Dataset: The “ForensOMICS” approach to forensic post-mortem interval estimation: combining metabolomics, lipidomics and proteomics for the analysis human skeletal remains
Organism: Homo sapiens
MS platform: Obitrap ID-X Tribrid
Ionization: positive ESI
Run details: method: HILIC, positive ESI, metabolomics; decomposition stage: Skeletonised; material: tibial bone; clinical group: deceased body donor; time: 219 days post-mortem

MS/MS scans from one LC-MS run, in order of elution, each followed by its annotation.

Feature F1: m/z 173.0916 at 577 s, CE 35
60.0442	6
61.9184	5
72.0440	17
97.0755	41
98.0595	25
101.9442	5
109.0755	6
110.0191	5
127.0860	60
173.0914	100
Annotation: C7H13N2O3+; most likely C7H12N2O3 as [M+H]+. No structure assigned. Likely class: Carboxylic acids and derivatives.
Assigned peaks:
- 60.0442 C2H6NO+
- 72.0440 C3H6NO+
- 97.0755 C5H9N2+ (loss of C2H4O3)
- 98.0595 C5H8NO+ (loss of C2H5NO2)
- 109.0755 C6H9N2+ (loss of CH2O2 + H2O)
- 127.0860 C6H11N2O+ (loss of CH2O2)
- 173.0914 C7H13N2O3+ (precursor)

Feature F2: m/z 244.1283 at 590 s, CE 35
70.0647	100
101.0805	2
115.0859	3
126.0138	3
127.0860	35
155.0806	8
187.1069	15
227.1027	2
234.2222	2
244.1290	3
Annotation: Ion formula C10H18N3O4+; adduct and structure open.
Assigned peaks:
- 70.0647 C4H8N+
- 127.0860 C6H11N2O+
- 155.0806 C7H11N2O2+ (loss of C3H7NO2)
- 187.1069 C8H15N2O3+ (loss of C2H3NO)
- 244.1290 C10H18N3O4+ (precursor)

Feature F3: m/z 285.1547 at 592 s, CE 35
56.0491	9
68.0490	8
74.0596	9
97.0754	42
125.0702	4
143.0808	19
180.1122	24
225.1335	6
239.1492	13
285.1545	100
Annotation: C12H21N4O4+; most likely C12H20N4O4 as [M+H]+. No structure assigned. Likely class: Carboxylic acids and derivatives.
Assigned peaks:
- 56.0491 C3H6N+
- 68.0490 C4H6N+
- 74.0596 C3H8NO+
- 97.0754 C5H9N2+
- 125.0702 C6H9N2O+
- 143.0808 C6H11N2O2+
- 180.1122 C9H14N3O+
- 225.1335 C10H17N4O2+ (loss of C2H4O2)
- 239.1492 C11H19N4O2+ (loss of CH2O2)
- 285.1545 C12H21N4O4+ (precursor)

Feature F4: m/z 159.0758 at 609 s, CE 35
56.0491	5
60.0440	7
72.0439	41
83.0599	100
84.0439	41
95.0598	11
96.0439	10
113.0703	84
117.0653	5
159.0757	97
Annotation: [M+H]+, C6H10N2O3, CC1=NC(C(=O)O)C(O)CN1, 5-hydroxyectoine [level 2].
Assigned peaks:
- 56.0491 C3H6N+
- 60.0440 C2H6NO+ (loss of C4H5NO2)
- 72.0439 C3H6NO+ (loss of C3H5NO2)
- 83.0599 C4H7N2+ (loss of C2H4O3)
- 84.0439 C4H6NO+ (loss of C2H5NO2)
- 95.0598 C5H7N2+ (loss of CH2O2 + H2O)
- 96.0439 C5H6NO+ (loss of CH5NO2)
- 113.0703 C5H9N2O+ (loss of CH2O2)
- 117.0653 C4H9N2O2+ (loss of C2H2O)
- 159.0757 C6H11N2O3+ (precursor)

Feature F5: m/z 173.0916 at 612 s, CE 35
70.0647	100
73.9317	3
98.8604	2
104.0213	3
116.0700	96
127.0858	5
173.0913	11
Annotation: Ion formula C7H13N2O3+; adduct and structure open. Possibly formed in the source.
Assigned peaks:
- 70.0647 C4H8N+
- 116.0700 C5H10NO2+ (loss of C2H3NO)
- 127.0858 C6H11N2O+ (loss of CH2O2)
- 173.0913 C7H13N2O3+ (precursor)

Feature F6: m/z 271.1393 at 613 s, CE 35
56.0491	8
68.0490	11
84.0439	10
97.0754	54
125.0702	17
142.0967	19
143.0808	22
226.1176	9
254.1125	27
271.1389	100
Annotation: C11H19N4O4+; most likely C11H18N4O4 as [M+H]+. No structure assigned.
Assigned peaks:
- 56.0491 C3H6N+
- 68.0490 C4H6N+
- 84.0439 C4H6NO+
- 97.0754 C5H9N2+
- 125.0702 C6H9N2O+
- 142.0967 C6H12N3O+
- 143.0808 C6H11N2O2+
- 226.1176 C10H16N3O3+ (loss of CH3NO)
- 254.1125 C11H16N3O4+ (loss of NH3)
- 271.1389 C11H19N4O4+ (precursor)
Structure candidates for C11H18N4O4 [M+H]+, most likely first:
- CC1=NC(C(=O)NC(CCC(N)=O)C(=O)O)CCN1 (in silico), p=0.19
- CN1C(=N)CCC1C(=O)NC(CCC(N)=O)C(=O)O (in silico), p=0.03
- none of these, p=0.78

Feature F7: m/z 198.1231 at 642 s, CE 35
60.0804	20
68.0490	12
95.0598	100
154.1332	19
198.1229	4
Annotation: Ion formula C9H16N3O2+; adduct and structure open. Likely class: Carboxylic acids and derivatives.
Assigned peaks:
- 60.0804 C3H10N+
- 68.0490 C4H6N+
- 95.0598 C5H7N2+
- 154.1332 C8H16N3+ (loss of CO2)
- 198.1229 C9H16N3O2+ (precursor)

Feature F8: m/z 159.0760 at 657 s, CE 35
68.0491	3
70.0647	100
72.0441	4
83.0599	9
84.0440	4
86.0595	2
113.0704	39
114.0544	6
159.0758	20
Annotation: Ion formula C6H11N2O3+; adduct and structure open. Likely class: Carboxylic acids and derivatives.
Assigned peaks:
- 70.0647 C4H8N+ (loss of C2H3NO3)
- 83.0599 C4H7N2+ (loss of C2H4O3)
- 84.0440 C4H6NO+ (loss of C2H5NO2)
- 113.0704 C5H9N2O+ (loss of CH2O2)
- 114.0544 C5H8NO2+ (loss of CH3NO)
- 159.0758 C6H11N2O3+ (precursor)
